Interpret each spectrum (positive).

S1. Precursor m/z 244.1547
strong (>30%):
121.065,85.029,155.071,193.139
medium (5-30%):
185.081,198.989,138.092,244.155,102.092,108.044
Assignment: Ion formula C12H22NO4+; adduct and structure open. RT = 85 s.
Fragment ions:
- 244.155 = C12H22NO4+ precursor
- 185.081 = C9H13O4+ (C3H9N lost)
- 155.071 = C8H11O3+ (C4H11NO lost)
- 121.065 = C8H9O+ (C4H13NO3 lost)
- 85.029 = C4H5O2+ (C8H17NO2 lost)

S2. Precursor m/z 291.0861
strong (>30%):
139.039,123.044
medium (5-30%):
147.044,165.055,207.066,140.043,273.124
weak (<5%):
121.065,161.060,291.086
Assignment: Putatively epicatechin (C15H14O6, [M+H]+): c1c(C2Oc3cc(O)cc(O)c3CC2O)ccc(O)c1O Ambiguous: 3`,4,4`,5,7-Pentahydroxyflavan (Oc1cc(O)c2c(c1)OC(c1ccc(O)c(O)c1)CC2O) fits too. Class: Flavonoids. RT = 88 s.
Fragment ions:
- 291.086 = C15H15O6+ precursor
- 207.066 = C11H11O4+ (C4H4O2 lost)
- 165.055 = C9H9O3+ (C6H6O3 lost)
- 161.060 = C10H9O2+ (C5H6O4 lost)
- 147.044 = C9H7O2+ (C6H8O4 lost)
- 139.039 = C7H7O3+ (C8H8O3 lost)
- 123.044 = C7H7O2+ (C8H8O4 lost)

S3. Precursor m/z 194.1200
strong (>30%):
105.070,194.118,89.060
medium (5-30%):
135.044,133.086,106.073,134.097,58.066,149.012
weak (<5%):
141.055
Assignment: Ion formula C11H16NO2+; adduct and structure open. RT = 89 s.
Fragment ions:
- 194.118 = C11H16NO2+ precursor
- 135.044 = C8H7O2+ (C3H9N lost)
- 134.097 = C9H12N+ (C2H4O2 lost)
- 105.070 = C8H9+ (C3H7NO2 lost)
- 58.066 = C3H8N+ (C8H8O2 lost)

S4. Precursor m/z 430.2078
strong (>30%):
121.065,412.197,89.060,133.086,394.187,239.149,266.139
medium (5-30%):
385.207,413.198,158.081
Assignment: The ion is best explained as C20H32NO9+. RT = 89 s.
Fragment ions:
- 412.197 = C20H30NO8+ (H2O lost)
- 394.187 = C20H28NO7+ (2 H2O lost)
- 266.139 = C14H20NO4+ (C6H12O5 lost)
- 239.149 = C10H23O6+ (C10H9NO3 lost)
- 158.081 = C7H12NO3+
- 133.086 = C6H13O3+
- 121.065 = C8H9O+
- 89.060 = C4H9O2+

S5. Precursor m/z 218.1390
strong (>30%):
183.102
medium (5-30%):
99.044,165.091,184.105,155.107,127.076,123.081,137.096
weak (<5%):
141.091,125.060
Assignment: Likely formula C10H16O4 ([M+NH4]+, ion C10H20NO4+). RT = 90 s.
Fragment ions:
- 183.102 = C10H15O3+ (H2O + NH3 lost)
- 165.091 = C10H13O2+ (2 H2O + NH3 lost)
- 155.107 = C9H15O2+ (CH5NO2 lost)
- 141.091 = C8H13O2+ (C2H7NO2 lost)
- 137.096 = C9H13O+ (CH7NO3 lost)
- 127.076 = C7H11O2+ (C3H9NO2 lost)
- 125.060 = C7H9O2+ (C3H11NO2 lost)
- 123.081 = C8H11O+ (C2H9NO3 lost)
- 99.044 = C5H7O2+ (C5H13NO2 lost)
Structure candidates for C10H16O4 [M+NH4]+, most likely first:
- 6,9-dioxo-decanoic acid, CC(=O)CCC(=O)CCCCC(=O)O (0.18)
- something else (0.82)

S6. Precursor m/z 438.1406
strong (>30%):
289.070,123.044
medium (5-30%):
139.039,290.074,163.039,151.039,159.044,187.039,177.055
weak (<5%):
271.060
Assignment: Likely formula C20H20O10 ([M+NH4]+, ion C20H24NO10+). Class: Flavonoids. RT = 91 s.
Fragment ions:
- 289.070 = C15H13O6+ (C5H11NO4 lost)
- 187.039 = C11H7O3+
- 177.055 = C10H9O3+
- 163.039 = C9H7O3+
- 159.044 = C10H7O2+
- 151.039 = C8H7O3+
- 139.039 = C7H7O3+
- 123.044 = C7H7O2+

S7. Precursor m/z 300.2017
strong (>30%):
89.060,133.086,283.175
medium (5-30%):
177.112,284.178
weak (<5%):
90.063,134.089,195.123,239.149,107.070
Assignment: [M+NH4]+ of C12H26O7: Hexaethylene glycol, OCCOCCOCCOCCOCCOCCO. Class: Organooxygen compounds. RT = 92 s.
Fragment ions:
- 283.175 = C12H27O7+ (NH3 lost)
- 133.086 = C6H13O3+ (piece *CCOCCOCCO)
- 89.060 = C4H9O2+ (piece *CCOCCO)
Structure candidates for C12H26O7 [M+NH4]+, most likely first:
- Hexaethylene glycol, OCCOCCOCCOCCOCCOCCO (0.94)
- something else (0.06)

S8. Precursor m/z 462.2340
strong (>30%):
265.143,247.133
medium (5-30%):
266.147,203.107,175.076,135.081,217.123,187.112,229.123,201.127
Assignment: Likely formula C21H32O10 ([M+NH4]+, ion C21H36NO10+). Class: Prenol lipids. RT = 93 s.
Fragment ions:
- 265.143 = C15H21O4+ (C6H15NO6 lost)
- 247.133 = C15H19O3+
- 229.123 = C15H17O2+
- 217.123 = C14H17O2+
- 203.107 = C13H15O2+
- 201.127 = C14H17O+
- 187.112 = C13H15O+
- 175.076 = C11H11O2+
- 135.081 = C9H11O+
Structure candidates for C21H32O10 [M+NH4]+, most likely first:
- dihydrophaseic acid 4-O-glucoside, CC(C=CC1(O)C2(C)COC1(C)CC(OC1OC(CO)C(O)C(O)C1O)C2)=CC(=O)O (0.28)
- CC1C2(OC3OC(CO)C(O)C(O)C3O)CC34CC(=O)OC3(CC(O)C4C)C1(C)CO2 (0.05)
- something else (0.67)

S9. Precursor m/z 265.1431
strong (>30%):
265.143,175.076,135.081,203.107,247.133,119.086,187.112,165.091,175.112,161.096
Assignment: Precursor ion composition C15H21O4+; no structure assigned. Co-elutes with S8, which gives this ion as a fragment: possibly formed in the source. RT = 93 s.
Fragment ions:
- 265.143 = C15H21O4+ precursor
- 247.133 = C15H19O3+ (H2O lost)
- 203.107 = C13H15O2+ (C2H6O2 lost)
- 187.112 = C13H15O+ (C2H6O3 lost)
- 175.112 = C12H15O+ (C3H6O3 lost)
- 175.076 = C11H11O2+ (C4H10O2 lost)
- 165.091 = C10H13O2+ (C5H8O2 lost)
- 161.096 = C11H13O+ (C4H8O3 lost)
- 135.081 = C9H11O+ (C6H10O3 lost)
- 119.086 = C9H11+ (C6H10O4 lost)

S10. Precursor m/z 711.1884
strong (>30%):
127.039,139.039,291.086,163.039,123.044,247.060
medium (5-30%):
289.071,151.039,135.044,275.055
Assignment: Likely formula C35H34O16 ([M+H]+, ion C35H35O16+). Class: Flavonoids. RT = 93 s.
Fragment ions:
- 291.086 = C15H15O6+
- 289.071 = C15H13O6+
- 275.055 = C14H11O6+
- 247.060 = C13H11O5+
- 163.039 = C9H7O3+
- 151.039 = C8H7O3+
- 139.039 = C7H7O3+
- 135.044 = C8H7O2+
- 127.039 = C6H7O3+
- 123.044 = C7H7O2+
Structure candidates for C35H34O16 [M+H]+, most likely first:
- Oc1cc(O)c2c(c1)OC(c1ccc(O)c(O)c1)C(OC1OCC(O)C(O)C1O)C2c1c(O)cc(O)c2c1OC(c1ccc(O)c(O)c1)C(O)C2 (in silico) (0.16)
- Oc1cc(O)c2c(c1)OC(c1ccc(O)c(O)c1)C(O)C2c1c(OC2OCC(O)C(O)C2O)cc(O)c2c1OC(c1ccc(O)c(O)c1)C(O)C2 (0.06)
- something else (0.78)

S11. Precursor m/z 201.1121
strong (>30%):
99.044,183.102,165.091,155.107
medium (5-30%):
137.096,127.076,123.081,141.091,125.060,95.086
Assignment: Ion formula C10H17O4+; adduct and structure open. RT = 94 s.
Fragment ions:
- 183.102 = C10H15O3+ (H2O lost)
- 165.091 = C10H13O2+ (2 H2O lost)
- 155.107 = C9H15O2+ (CH2O2 lost)
- 141.091 = C8H13O2+ (C2H4O2 lost)
- 137.096 = C9H13O+ (CH2O2 + H2O lost)
- 127.076 = C7H11O2+ (C3H6O2 lost)
- 125.060 = C7H9O2+ (C3H8O2 lost)
- 123.081 = C8H11O+ (C2H6O3 lost)
- 99.044 = C5H7O2+ (C5H10O2 lost)
- 95.086 = C7H11+ (C3H6O4 lost)

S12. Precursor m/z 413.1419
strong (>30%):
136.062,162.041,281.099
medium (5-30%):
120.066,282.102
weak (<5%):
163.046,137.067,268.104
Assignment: Neutral formula C15H20N6O8 ([M+H]+); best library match N6-Threonylcarbamoyladenosine, SMILES CC(O)C(NC(=O)Nc1ncnc2c1ncn2C1OC(CO)C(O)C1O)C(=O)O. Belongs to Nucleosides, nucleotides, and analogues / Purine nucleosides. RT = 96 s.
Fragment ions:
- 281.099 = C10H13N6O4+ (piece *n1cnc2c(NC(=O)NC(C(=O)O)C(C)O)ncnc21)
- 162.041 = C6H4N5O+
- 136.062 = C5H6N5+ protonated adenine
- 120.066 = C4H10NO3+ (piece *NC(C(=O)O)C(C)O)

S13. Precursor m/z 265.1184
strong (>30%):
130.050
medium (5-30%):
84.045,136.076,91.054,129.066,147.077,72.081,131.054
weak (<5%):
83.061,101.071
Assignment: C13H16N2O4, seen as [M+H]+. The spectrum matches Phenylacetylglutamine, NC(=O)CCC(NC(=O)Cc1ccccc1)C(=O)O (MSI level 2). Belongs to Carboxylic acids and derivatives. RT = 99 s.
Fragment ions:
- 147.077 = C5H11N2O3+ (piece *NC(CCC(N)=O)C(=O)O)
- 136.076 = C8H10NO+ (piece *NC(=O)Cc1ccccc1)
- 130.050 = C5H8NO3+ (piece *C(CCC(N)=O)C(=O)O)
- 129.066 = C5H9N2O2+ (C8H8O2 lost)
- 101.071 = C4H9N2O+ (C9H8O3 lost)
- 91.054 = C7H7+ benzyl/tropylium
- 84.045 = C4H6NO+ (C9H11NO3 lost)
- 83.061 = C4H7N2+ (C9H10O4 lost)

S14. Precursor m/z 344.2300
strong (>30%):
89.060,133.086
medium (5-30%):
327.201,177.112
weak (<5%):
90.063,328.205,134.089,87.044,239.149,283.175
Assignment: [M+NH4]+ of C14H30O8: heptaethylene glycol, OCCOCCOCCOCCOCCOCCOCCO. Class: Organooxygen compounds. RT = 101 s.
Fragment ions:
- 327.201 = C14H31O8+ (NH3 lost)
- 177.112 = C8H17O4+ (piece *CCOCCOCCOCCO)
- 133.086 = C6H13O3+ (piece *CCOCCOCCO)
- 89.060 = C4H9O2+ (piece *CCOCCO)
Structure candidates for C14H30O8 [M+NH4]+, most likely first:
- heptaethylene glycol, OCCOCCOCCOCCOCCOCCOCCO (0.96)
- something else (0.04)

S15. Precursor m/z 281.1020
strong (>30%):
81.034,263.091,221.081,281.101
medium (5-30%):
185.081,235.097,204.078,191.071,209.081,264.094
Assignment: Ion formula C14H17O6+; adduct and structure open. RT = 102 s.
Fragment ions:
- 281.101 = C14H17O6+ precursor
- 263.091 = C14H15O5+ (H2O lost)
- 235.097 = C13H15O4+ (CH2O2 lost)
- 221.081 = C12H13O4+ (C2H4O2 lost)
- 209.081 = C11H13O4+ (C3H4O2 lost)
- 204.078 = C12H12O3+•
- 191.071 = C11H11O3+ (C3H6O3 lost)
- 185.081 = C9H13O4+ (C5H4O2 lost)
- 81.034 = C5H5O+

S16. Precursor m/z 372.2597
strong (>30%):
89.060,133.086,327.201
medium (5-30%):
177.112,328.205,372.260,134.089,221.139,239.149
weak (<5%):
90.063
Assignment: Likely formula C16H34O8 ([M+NH4]+, ion C16H38NO8+). Class: Organooxygen compounds. RT = 103 s.
Fragment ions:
- 372.260 = C16H38NO8+ precursor
- 327.201 = C14H31O8+ (C2H7N lost)
- 239.149 = C10H23O6+ (C6H15NO2 lost)
- 177.112 = C8H17O4+ (C8H21NO4 lost)
- 133.086 = C6H13O3+
- 89.060 = C4H9O2+
Structure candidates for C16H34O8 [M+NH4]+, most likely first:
- CCOCCOCCOCCOCCOCCOCCOCCO (0.20)
- something else (0.80)

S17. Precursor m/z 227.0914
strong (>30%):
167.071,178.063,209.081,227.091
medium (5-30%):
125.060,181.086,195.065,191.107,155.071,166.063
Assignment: Formula only (level 4): ion C11H15O5+; adduct uncertain. RT = 103 s.
Fragment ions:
- 227.091 = C11H15O5+ precursor
- 209.081 = C11H13O4+ (H2O lost)
- 195.065 = C10H11O4+ (CH4O lost)
- 181.086 = C10H13O3+ (CH2O2 lost)
- 178.063 = C10H10O3+•
- 167.071 = C9H11O3+ (C2H4O2 lost)
- 166.063 = C9H10O3+•
- 155.071 = C8H11O3+ (C3H4O2 lost)
- 125.060 = C7H9O2+ (C4H6O3 lost)

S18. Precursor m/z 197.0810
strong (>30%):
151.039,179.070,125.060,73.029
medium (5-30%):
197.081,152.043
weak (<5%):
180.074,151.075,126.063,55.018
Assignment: Ion formula C10H13O4+; adduct and structure open. Class: Organooxygen compounds. RT = 104 s.
Fragment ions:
- 197.081 = C10H13O4+ precursor
- 179.070 = C10H11O3+ (H2O lost)
- 151.075 = C9H11O2+ (CH2O2 lost)
- 151.039 = C8H7O3+ (C2H6O lost)
- 125.060 = C7H9O2+ (C3H4O2 lost)
- 73.029 = C3H5O2+ (C7H8O2 lost)

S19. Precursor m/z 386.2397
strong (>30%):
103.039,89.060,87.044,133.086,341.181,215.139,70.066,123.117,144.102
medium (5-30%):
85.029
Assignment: Ion formula C16H36NO9+; adduct and structure open. RT = 105 s.
Fragment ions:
- 341.181 = C14H29O9+ (C2H7N lost)
- 133.086 = C6H13O3+
- 123.117 = C9H15+
- 103.039 = C4H7O3+
- 89.060 = C4H9O2+
- 87.044 = C4H7O2+
- 85.029 = C4H5O2+

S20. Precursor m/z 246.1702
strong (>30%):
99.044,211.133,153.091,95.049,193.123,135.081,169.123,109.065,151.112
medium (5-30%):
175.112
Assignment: Ion formula C12H24NO4+; adduct and structure open. RT = 105 s.
Fragment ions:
- 211.133 = C12H19O3+ (H2O + NH3 lost)
- 193.123 = C12H17O2+ (2 H2O + NH3 lost)
- 175.112 = C12H15O+ (H9NO3 lost)
- 169.123 = C10H17O2+ (C2H7NO2 lost)
- 153.091 = C9H13O2+ (C3H11NO2 lost)
- 151.112 = C10H15O+ (C2H9NO3 lost)
- 135.081 = C9H11O+ (C3H13NO3 lost)
- 109.065 = C7H9O+ (C5H15NO3 lost)
- 99.044 = C5H7O2+ (C7H17NO2 lost)
- 95.049 = C6H7O+ (C6H17NO3 lost)

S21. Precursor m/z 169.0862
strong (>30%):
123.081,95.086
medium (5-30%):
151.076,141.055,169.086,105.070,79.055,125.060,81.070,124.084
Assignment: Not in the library, but it fragments like Terrein (CCCC1CC(=O)C(=O)C1=O) offset by +14.0157 = +CH2. Likely C9H12O3, observed as [M+H]+. Treat the relationship as a lead only. RT = 105 s.
Fragment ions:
- 169.086 = C9H13O3+ precursor
- 151.076 = C9H11O2+ (H2O lost)
- 125.060 = C7H9O2+ (C2H4O lost)
- 123.081 = C8H11O+ (CH2O2 lost)
- 105.070 = C8H9+ (CH2O2 + H2O lost)
- 95.086 = C7H11+ (C2H2O3 lost)
- 81.070 = C6H9+ (C3H4O3 lost)
- 79.055 = C6H7+ (C3H6O3 lost)

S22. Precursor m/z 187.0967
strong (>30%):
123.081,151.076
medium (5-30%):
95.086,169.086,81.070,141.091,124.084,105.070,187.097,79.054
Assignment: Ion formula C9H15O4+; adduct and structure open. RT = 106 s.
Fragment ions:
- 187.097 = C9H15O4+ precursor
- 169.086 = C9H13O3+ (H2O lost)
- 151.076 = C9H11O2+ (2 H2O lost)
- 141.091 = C8H13O2+ (CH2O2 lost)
- 123.081 = C8H11O+ (CH2O2 + H2O lost)
- 105.070 = C8H9+ (CH6O4 lost)
- 95.086 = C7H11+ (C2H4O4 lost)
- 81.070 = C6H9+ (C3H6O4 lost)
- 79.054 = C6H7+ (C3H8O4 lost)

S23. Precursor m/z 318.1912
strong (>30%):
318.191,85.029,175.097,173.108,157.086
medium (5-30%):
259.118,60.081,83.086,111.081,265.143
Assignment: CAR 8:1;O2, C15H27NO6, [M+H]+; acylcarnitine by its class-specific fragments. RT = 106 s.
Fragment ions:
- 318.191 = C15H28NO6+ precursor
- 265.143 = C15H21O4+ (2 H2O + NH3 lost)
- 259.118 = C12H19O6+ (C3H9N lost)
- 175.097 = C8H15O4+ (C7H13NO2 lost)
- 157.086 = C8H13O3+ (C7H15NO3 lost)
- 111.081 = C7H11O+
- 85.029 = C4H5O2+
- 83.086 = C6H11+
- 60.081 = C3H10N+

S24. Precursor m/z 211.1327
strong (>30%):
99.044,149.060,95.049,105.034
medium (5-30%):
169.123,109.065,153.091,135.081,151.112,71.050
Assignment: Ion formula C12H19O3+; adduct and structure open. RT = 109 s.
Fragment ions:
- 169.123 = C10H17O2+ (C2H2O lost)
- 153.091 = C9H13O2+ (C3H6O lost)
- 151.112 = C10H15O+ (C2H4O2 lost)
- 149.060 = C9H9O2+ (C3H10O lost)
- 135.081 = C9H11O+ (C3H8O2 lost)
- 109.065 = C7H9O+ (C5H10O2 lost)
- 105.034 = C7H5O+ (C5H14O2 lost)
- 99.044 = C5H7O2+ (C7H12O lost)
- 95.049 = C6H7O+ (C6H12O2 lost)
- 71.050 = C4H7O+ (C8H12O2 lost)

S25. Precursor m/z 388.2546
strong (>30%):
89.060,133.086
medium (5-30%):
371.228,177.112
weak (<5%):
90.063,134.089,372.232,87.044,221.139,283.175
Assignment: [M+NH4]+ of C16H34O9: Octaethylene glycol, OCCOCCOCCOCCOCCOCCOCCOCCO. Class: Organooxygen compounds. RT = 109 s.
Fragment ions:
- 371.228 = C16H35O9+ (NH3 lost)
- 177.112 = C8H17O4+ (piece *CCOCCOCCOCCO)
- 133.086 = C6H13O3+ (piece *CCOCCOCCO)
- 89.060 = C4H9O2+ (piece *CCOCCO)
Structure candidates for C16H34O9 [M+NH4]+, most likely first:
- Octaethylene glycol, OCCOCCOCCOCCOCCOCCOCCOCCO (0.90)
- something else (0.10)

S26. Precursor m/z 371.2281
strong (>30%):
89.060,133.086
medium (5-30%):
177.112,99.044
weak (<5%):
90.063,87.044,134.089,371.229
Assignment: [M+H]+ of C16H34O9: Octaethylene glycol, OCCOCCOCCOCCOCCOCCOCCOCCO. Class: Organooxygen compounds. RT = 109 s.
Fragment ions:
- 371.229 = C16H35O9+ precursor
- 177.112 = C8H17O4+ (piece *CCOCCOCCOCCO)
- 133.086 = C6H13O3+ (piece *CCOCCOCCO)
- 99.044 = C5H7O2+
- 89.060 = C4H9O2+ (piece *CCOCCO)
- 87.044 = C4H7O2+
Structure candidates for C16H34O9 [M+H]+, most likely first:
- Octaethylene glycol, OCCOCCOCCOCCOCCOCCOCCOCCO (0.92)
- something else (0.08)

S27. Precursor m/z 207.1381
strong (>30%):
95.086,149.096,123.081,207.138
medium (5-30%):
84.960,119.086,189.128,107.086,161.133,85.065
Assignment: Ion formula C13H19O2+; adduct and structure open. RT = 109 s.
Fragment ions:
- 207.138 = C13H19O2+ precursor
- 189.128 = C13H17O+ (H2O lost)
- 161.133 = C12H17+ (CH2O2 lost)
- 149.096 = C10H13O+ (C3H6O lost)
- 123.081 = C8H11O+ (C5H8O lost)
- 119.086 = C9H11+ (C4H8O2 lost)
- 107.086 = C8H11+ (C5H8O2 lost)
- 95.086 = C7H11+ (C6H8O2 lost)
- 85.065 = C5H9O+ (C8H10O lost)
Structure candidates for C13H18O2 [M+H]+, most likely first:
- 4-Oxo-b-ionone, CC(=O)C=CC1=C(C)C(=O)CCC1(C)C (0.08)
- 3,5,5-trimethyl-4-[(E)-3-oxobut-1-enyl]cyclohex-2-en-1-one, CC(=O)C=CC1C(C)=CC(=O)CC1(C)C (0.05)
- something else (0.87)

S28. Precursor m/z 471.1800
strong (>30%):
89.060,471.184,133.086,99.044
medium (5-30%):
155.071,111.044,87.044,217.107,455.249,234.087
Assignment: Likely formula C20H32O11 ([M+Na]+, ion C20H32NaO11+). RT = 110 s.
Fragment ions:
- 471.184 = C20H32NaO11+ precursor
- 234.087 = C11H15NaO4+•
- 217.107 = C10H17O5+
- 155.071 = C8H11O3+
- 133.086 = C6H13O3+
- 111.044 = C6H7O2+
- 99.044 = C5H7O2+
- 89.060 = C4H9O2+
- 87.044 = C4H7O2+
Structure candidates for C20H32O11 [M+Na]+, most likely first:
- COc1cc(CCCO)cc(OC)c1OC(CO)COC1OC(CO)C(O)C(O)C1O (in silico) (0.08)
- COc1cc(OC(CO)COC2OC(CO)C(O)C(O)C2O)c(OC)cc1CCCO (0.06)
- something else (0.86)

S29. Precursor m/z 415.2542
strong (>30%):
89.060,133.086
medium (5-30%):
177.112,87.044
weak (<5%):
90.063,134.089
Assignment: Formula C18H38O10, ion [M+H]+. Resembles Nonaethylene glycol (OCCOCCOCCOCCOCCOCCOCCOCCOCCO) but not peak for peak; possibly an isomer. Class: Organooxygen compounds. RT = 114 s.
Fragment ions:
- 177.112 = C8H17O4+
- 133.086 = C6H13O3+
- 89.060 = C4H9O2+
- 87.044 = C4H7O2+

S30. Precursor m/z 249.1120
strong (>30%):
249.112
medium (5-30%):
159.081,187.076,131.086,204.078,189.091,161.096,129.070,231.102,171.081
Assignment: Ion formula C14H17O4+; adduct and structure open. RT = 119 s.
Fragment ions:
- 249.112 = C14H17O4+ precursor
- 231.102 = C14H15O3+ (H2O lost)
- 204.078 = C12H12O3+•
- 189.091 = C12H13O2+ (C2H4O2 lost)
- 187.076 = C12H11O2+ (C2H6O2 lost)
- 171.081 = C12H11O+ (C2H6O3 lost)
- 161.096 = C11H13O+ (C3H4O3 lost)
- 159.081 = C11H11O+ (C3H6O3 lost)
- 131.086 = C10H11+ (C4H6O4 lost)
- 129.070 = C10H9+ (C4H8O4 lost)

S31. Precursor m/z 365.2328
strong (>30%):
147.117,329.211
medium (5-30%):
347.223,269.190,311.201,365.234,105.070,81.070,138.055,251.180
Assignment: Ion formula C21H33O5+; adduct and structure open. RT = 119 s.
Fragment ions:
- 365.234 = C21H33O5+ precursor
- 347.223 = C21H31O4+ (H2O lost)
- 329.211 = C21H29O3+ (2 H2O lost)
- 311.201 = C21H27O2+ (3 H2O lost)
- 269.190 = C19H25O+ (C2H8O4 lost)
- 251.180 = C19H23+ (C2H10O5 lost)
- 147.117 = C11H15+
- 105.070 = C8H9+
- 81.070 = C6H9+

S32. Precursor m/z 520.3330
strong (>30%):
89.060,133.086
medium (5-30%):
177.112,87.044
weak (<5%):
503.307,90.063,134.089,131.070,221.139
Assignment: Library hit: undecaethylene glycol; C22H46O12; [M+NH4]+; OCCOCCOCCOCCOCCOCCOCCOCCOCCOCCOCCO. Compound class: Organic oxygen compounds > Organooxygen compounds. RT = 121 s.
Fragment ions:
- 503.307 = C22H47O12+ (NH3 lost)
- 221.139 = C10H21O5+ (piece *CCOCCOCCOCCOCCO)
- 177.112 = C8H17O4+ (piece *CCOCCOCCOCCO)
- 133.086 = C6H13O3+ (piece *CCOCCOCCO)
- 131.070 = C6H11O3+
- 89.060 = C4H9O2+ (piece *CCOCCO)
- 87.044 = C4H7O2+

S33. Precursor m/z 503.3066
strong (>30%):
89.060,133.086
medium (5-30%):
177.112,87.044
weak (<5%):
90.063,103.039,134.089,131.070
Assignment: Neutral formula C22H46O12 ([M+H]+); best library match undecaethylene glycol, SMILES O(CCOCCOCCO)CCOCCOCCOCCOCCOCCOCCOCCO. Compound class: Organic oxygen compounds > Organooxygen compounds. RT = 122 s.
Fragment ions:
- 177.112 = C8H17O4+ (piece *CCOCCOCCOCCO)
- 133.086 = C6H13O3+ (piece *CCOCCOCCO)
- 131.070 = C6H11O3+
- 89.060 = C4H9O2+ (piece *CCOCCO)
- 87.044 = C4H7O2+

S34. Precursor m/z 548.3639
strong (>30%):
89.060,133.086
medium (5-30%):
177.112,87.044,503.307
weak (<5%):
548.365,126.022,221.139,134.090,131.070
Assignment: Likely formula C24H50O12 ([M+NH4]+, ion C24H54NO12+). Class: Organooxygen compounds. RT = 122 s.
Fragment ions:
- 548.365 = C24H54NO12+ precursor
- 503.307 = C22H47O12+ (C2H7N lost)
- 177.112 = C8H17O4+
- 133.086 = C6H13O3+
- 89.060 = C4H9O2+
- 87.044 = C4H7O2+
Structure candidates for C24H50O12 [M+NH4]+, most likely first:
- CCOCCOCCOCCOCCOCCOCCOCCOCCOCCOCCOCCO (in silico) (0.13)
- something else (0.87)

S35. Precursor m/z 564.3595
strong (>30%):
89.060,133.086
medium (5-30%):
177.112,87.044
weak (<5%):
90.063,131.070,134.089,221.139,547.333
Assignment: [M+NH4]+, C24H50O13, C(COCCOCCOCCO)OCCOCCOCCOCCOCCOCCOCCOCCO, dodecaethylene glycol [level 2]. Class: Organic oxygen compounds > Organooxygen compounds. RT = 124 s.
Fragment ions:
- 547.333 = C24H51O13+ (NH3 lost)
- 221.139 = C10H21O5+ (piece *CCOCCOCCOCCOCCO)
- 177.112 = C8H17O4+ (piece *CCOCCOCCOCCO)
- 133.086 = C6H13O3+ (piece *CCOCCOCCO)
- 131.070 = C6H11O3+
- 89.060 = C4H9O2+ (piece *CCOCCO)
- 87.044 = C4H7O2+

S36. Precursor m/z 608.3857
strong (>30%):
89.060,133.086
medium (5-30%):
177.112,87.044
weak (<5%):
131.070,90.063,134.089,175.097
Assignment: Formula C26H54O14, ion [M+NH4]+. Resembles HO-PEG13-OH (C(COCCO)OCCOCCOCCOCCOCCOCCOCCOCCOCCOCCOCCO) but not peak for peak; possibly an isomer. RT = 127 s.
Fragment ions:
- 177.112 = C8H17O4+
- 133.086 = C6H13O3+
- 89.060 = C4H9O2+
- 87.044 = C4H7O2+

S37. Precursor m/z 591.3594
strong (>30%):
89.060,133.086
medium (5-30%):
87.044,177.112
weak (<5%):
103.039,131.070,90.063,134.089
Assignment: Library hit: HO-PEG13-OH; C26H54O14; [M+H]+; OCCOCCOCCOCCOCCOCCOCCOCCOCCOCCOCCOCCOCCO. RT = 128 s.
Fragment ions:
- 177.112 = C8H17O4+ (piece *CCOCCOCCOCCO)
- 133.086 = C6H13O3+ (piece *CCOCCOCCO)
- 131.070 = C6H11O3+
- 89.060 = C4H9O2+ (piece *CCOCCO)
- 87.044 = C4H7O2+

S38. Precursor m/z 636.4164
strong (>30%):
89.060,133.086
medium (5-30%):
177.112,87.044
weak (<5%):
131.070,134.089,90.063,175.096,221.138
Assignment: Likely formula C28H58O14 ([M+NH4]+, ion C28H62NO14+). Class: Organooxygen compounds. RT = 128 s.
Fragment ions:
- 177.112 = C8H17O4+
- 133.086 = C6H13O3+
- 131.070 = C6H11O3+
- 89.060 = C4H9O2+
- 87.044 = C4H7O2+
Structure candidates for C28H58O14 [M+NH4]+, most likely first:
- CCOCCOCCOCCOCCOCCOCCOCCOCCOCCOCCOCCOCCOCCO (0.19)
- OCCOCCOCCOCCOCCOCCOCCCCOCCOCCOCCOCCOCCOCCO (in silico) (0.13)
- something else (0.68)

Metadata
Species: Homo sapiens
Instrument: Q Exactive
Material: feces
Method: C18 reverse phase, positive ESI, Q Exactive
Time: day 7
Extract: ethanol-water (9:1)
Tags: SEED, untargeted metabolomics, fecal
